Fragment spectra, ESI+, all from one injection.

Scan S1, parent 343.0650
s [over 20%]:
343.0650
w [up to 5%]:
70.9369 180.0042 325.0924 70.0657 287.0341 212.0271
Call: Not annotated. CE 27.5.

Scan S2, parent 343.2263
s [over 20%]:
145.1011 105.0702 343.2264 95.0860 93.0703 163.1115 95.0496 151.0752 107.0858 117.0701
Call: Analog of Tibolone (C#CC1(O)CCC2C3C(C)CC4=C(CCC(=O)C4)C3CCC21C); mass difference +30.0106, +CH2O. That gives C22H30O3 ([M+H]+). The link is tentative. CE 27.5.
Annotated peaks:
  93.0703 C7H9+
  95.0496 C6H7O+
  95.0860 C7H11+
  105.0702 C8H9+
  107.0858 C8H11+
  117.0701 C9H9+
  145.1011 C11H13+
  151.0752 C9H11O2+
  163.1115 C11H15O+
  343.2264 C22H31O3+ (precursor)

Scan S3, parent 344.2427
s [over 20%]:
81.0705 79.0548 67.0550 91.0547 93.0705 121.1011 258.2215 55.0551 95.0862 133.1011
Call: C18H34NO5+; most likely C18H30O5 as [M+NH4]+. No structure assigned. (p = 0.95). CE 27.5.
Annotated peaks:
  55.0551 C4H7+
  67.0550 C5H7+
  79.0548 C6H7+
  81.0705 C6H9+
  91.0547 C7H7+
  93.0705 C7H9+
  95.0862 C7H11+
  121.1011 C9H13+
  133.1011 C10H13+

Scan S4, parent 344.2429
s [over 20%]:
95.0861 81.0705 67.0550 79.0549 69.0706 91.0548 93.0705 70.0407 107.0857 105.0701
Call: C18H34NO5+; most likely C18H30O5 as [M+NH4]+. No structure assigned. (p = 0.93). CE 27.5.
Annotated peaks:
  67.0550 C5H7+
  69.0706 C5H9+
  79.0549 C6H7+
  81.0705 C6H9+
  91.0548 C7H7+
  93.0705 C7H9+
  95.0861 C7H11+
  105.0701 C8H9+
  107.0857 C8H11+

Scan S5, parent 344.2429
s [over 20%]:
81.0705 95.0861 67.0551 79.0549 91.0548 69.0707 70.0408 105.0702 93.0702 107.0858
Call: C18H34NO5+; most likely C18H30O5 as [M+NH4]+. No structure assigned. (p = 0.93). CE 27.5.
Annotated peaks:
  67.0551 C5H7+
  69.0707 C5H9+
  79.0549 C6H7+
  81.0705 C6H9+
  91.0548 C7H7+
  93.0702 C7H9+
  95.0861 C7H11+
  105.0702 C8H9+
  107.0858 C8H11+

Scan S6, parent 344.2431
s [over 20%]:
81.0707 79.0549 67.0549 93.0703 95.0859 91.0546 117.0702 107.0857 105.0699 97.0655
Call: C18H34NO5+; most likely C18H30O5 as [M+NH4]+. No structure assigned. (p = 0.92). CE 27.5.
Annotated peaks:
  67.0549 C5H7+
  79.0549 C6H7+
  81.0707 C6H9+
  91.0546 C7H7+
  93.0703 C7H9+
  95.0859 C7H11+
  97.0655 C6H9O+
  105.0699 C8H9+
  107.0857 C8H11+
  117.0702 C9H9+

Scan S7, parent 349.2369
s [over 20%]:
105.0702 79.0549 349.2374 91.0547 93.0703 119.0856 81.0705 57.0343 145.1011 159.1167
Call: The ion is C21H33O4+. (p = 1.00). CE 27.5.
Annotated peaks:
  57.0343 C3H5O+
  79.0549 C6H7+
  81.0705 C6H9+
  91.0547 C7H7+
  93.0703 C7H9+
  105.0702 C8H9+
  119.0856 C9H11+
  145.1011 C11H13+
  159.1167 C12H15+
  349.2374 C21H33O4+ (precursor)

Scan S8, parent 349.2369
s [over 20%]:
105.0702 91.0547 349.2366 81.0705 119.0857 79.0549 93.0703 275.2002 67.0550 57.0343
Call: The ion is C21H33O4+. (p = 1.00). CE 27.5.
Annotated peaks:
  57.0343 C3H5O+
  67.0550 C5H7+
  79.0549 C6H7+
  81.0705 C6H9+
  91.0547 C7H7+
  93.0703 C7H9+
  105.0702 C8H9+
  119.0857 C9H11+
  349.2366 C21H33O4+ (precursor)

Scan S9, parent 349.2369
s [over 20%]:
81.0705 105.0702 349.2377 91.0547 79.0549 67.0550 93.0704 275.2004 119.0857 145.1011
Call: The ion is C21H33O4+. (p = 1.00). CE 27.5.
Annotated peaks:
  67.0550 C5H7+
  79.0549 C6H7+
  81.0705 C6H9+
  91.0547 C7H7+
  93.0704 C7H9+
  105.0702 C8H9+
  119.0857 C9H11+
  145.1011 C11H13+
  275.2004 C18H27O2+ (C3H6O2 lost)
  349.2377 C21H33O4+ (precursor)

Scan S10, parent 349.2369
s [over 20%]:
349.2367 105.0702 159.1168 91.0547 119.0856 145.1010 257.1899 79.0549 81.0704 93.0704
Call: The ion is C21H33O4+. (p = 1.00). CE 27.5.
Annotated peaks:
  79.0549 C6H7+
  81.0704 C6H9+
  91.0547 C7H7+
  93.0704 C7H9+
  105.0702 C8H9+
  119.0856 C9H11+
  145.1010 C11H13+
  159.1168 C12H15+
  257.1899 C18H25O+ (C3H8O3 lost)
  349.2367 C21H33O4+ (precursor)

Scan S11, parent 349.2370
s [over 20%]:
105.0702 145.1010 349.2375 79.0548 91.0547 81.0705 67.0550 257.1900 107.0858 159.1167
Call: The ion is C21H33O4+. (p = 1.00). CE 27.5.
Annotated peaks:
  67.0550 C5H7+
  79.0548 C6H7+
  81.0705 C6H9+
  91.0547 C7H7+
  105.0702 C8H9+
  107.0858 C8H11+
  145.1010 C11H13+
  159.1167 C12H15+
  257.1900 C18H25O+ (C3H8O3 lost)
  349.2375 C21H33O4+ (precursor)

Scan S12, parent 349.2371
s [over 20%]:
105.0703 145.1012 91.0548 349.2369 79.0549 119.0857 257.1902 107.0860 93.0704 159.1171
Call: The ion is C21H33O4+. (p = 1.00). CE 27.5.
Annotated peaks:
  79.0549 C6H7+
  91.0548 C7H7+
  93.0704 C7H9+
  105.0703 C8H9+
  107.0860 C8H11+
  119.0857 C9H11+
  145.1012 C11H13+
  159.1171 C12H15+
  257.1902 C18H25O+ (C3H8O3 lost)
  349.2369 C21H33O4+ (precursor)

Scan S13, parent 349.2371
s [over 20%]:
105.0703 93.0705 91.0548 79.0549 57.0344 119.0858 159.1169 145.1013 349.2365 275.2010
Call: The ion is C21H33O4+. (p = 1.00). CE 27.5.
Annotated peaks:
  57.0344 C3H5O+
  79.0549 C6H7+
  91.0548 C7H7+
  93.0705 C7H9+
  105.0703 C8H9+
  119.0858 C9H11+
  145.1013 C11H13+
  159.1169 C12H15+
  275.2010 C18H27O2+ (C3H6O2 lost)
  349.2365 C21H33O4+ (precursor)

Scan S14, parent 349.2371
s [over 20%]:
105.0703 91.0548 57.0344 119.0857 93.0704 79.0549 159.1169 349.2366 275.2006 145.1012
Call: The ion is C21H33O4+. (p = 0.98). CE 27.5.
Annotated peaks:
  57.0344 C3H5O+
  79.0549 C6H7+
  91.0548 C7H7+
  93.0704 C7H9+
  105.0703 C8H9+
  119.0857 C9H11+
  145.1012 C11H13+
  159.1169 C12H15+
  275.2006 C18H27O2+ (C3H6O2 lost)
  349.2366 C21H33O4+ (precursor)

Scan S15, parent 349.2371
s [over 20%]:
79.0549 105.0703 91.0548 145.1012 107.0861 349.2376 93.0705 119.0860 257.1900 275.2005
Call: The ion is C21H33O4+. (p = 1.00). CE 27.5.
Annotated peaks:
  79.0549 C6H7+
  91.0548 C7H7+
  93.0705 C7H9+
  105.0703 C8H9+
  107.0861 C8H11+
  119.0860 C9H11+
  145.1012 C11H13+
  257.1900 C18H25O+ (C3H8O3 lost)
  275.2005 C18H27O2+ (C3H6O2 lost)
  349.2376 C21H33O4+ (precursor)

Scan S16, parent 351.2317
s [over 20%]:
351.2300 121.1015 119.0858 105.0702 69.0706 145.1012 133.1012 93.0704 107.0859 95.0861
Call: No confident match or formula. CE 27.5.

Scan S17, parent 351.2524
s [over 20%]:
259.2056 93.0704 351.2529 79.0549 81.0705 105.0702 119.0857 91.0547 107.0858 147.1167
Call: The ion is C21H35O4+. (p = 1.00). CE 27.5.
Annotated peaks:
  79.0549 C6H7+
  81.0705 C6H9+
  91.0547 C7H7+
  93.0704 C7H9+
  105.0702 C8H9+
  107.0858 C8H11+
  119.0857 C9H11+
  147.1167 C11H15+
  259.2056 C18H27O+ (C3H8O3 lost)
  351.2529 C21H35O4+ (precursor)

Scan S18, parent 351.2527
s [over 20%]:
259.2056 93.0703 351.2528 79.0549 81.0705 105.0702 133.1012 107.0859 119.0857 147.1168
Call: The ion is C21H35O4+. (p = 1.00). CE 27.5.
Annotated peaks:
  79.0549 C6H7+
  81.0705 C6H9+
  93.0703 C7H9+
  105.0702 C8H9+
  107.0859 C8H11+
  119.0857 C9H11+
  133.1012 C10H13+
  147.1168 C11H15+
  259.2056 C18H27O+ (C3H8O3 lost)
  351.2528 C21H35O4+ (precursor)

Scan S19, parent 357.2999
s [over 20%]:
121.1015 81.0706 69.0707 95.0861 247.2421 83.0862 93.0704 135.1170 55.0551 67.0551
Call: Lipid MG 18:1 (C21H40O4, [M+H]+), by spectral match. (monoacylglycerol). CE 27.5.
Annotated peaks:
  55.0551 C4H7+
  67.0551 C5H7+
  69.0707 C5H9+
  81.0706 C6H9+
  83.0862 C6H11+
  93.0704 C7H9+
  95.0861 C7H11+
  121.1015 C9H13+
  135.1170 C10H15+
  247.2421 C18H31+

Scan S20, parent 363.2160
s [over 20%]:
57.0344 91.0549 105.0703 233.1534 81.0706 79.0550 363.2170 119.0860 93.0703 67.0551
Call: The ion is C21H31O5+. (p = 1.00). CE 27.5.
Annotated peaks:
  57.0344 C3H5O+
  67.0551 C5H7+
  79.0550 C6H7+
  81.0706 C6H9+
  91.0549 C7H7+
  93.0703 C7H9+
  105.0703 C8H9+
  119.0860 C9H11+
  233.1534 C15H21O2+
  363.2170 C21H31O5+ (precursor)

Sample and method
Species named by the depositors: Cucurbita moschata
MS platform: Q Exactive
Data set: Reference metabolome of Cucurbita moschata, several tissues, redundant spectra removed
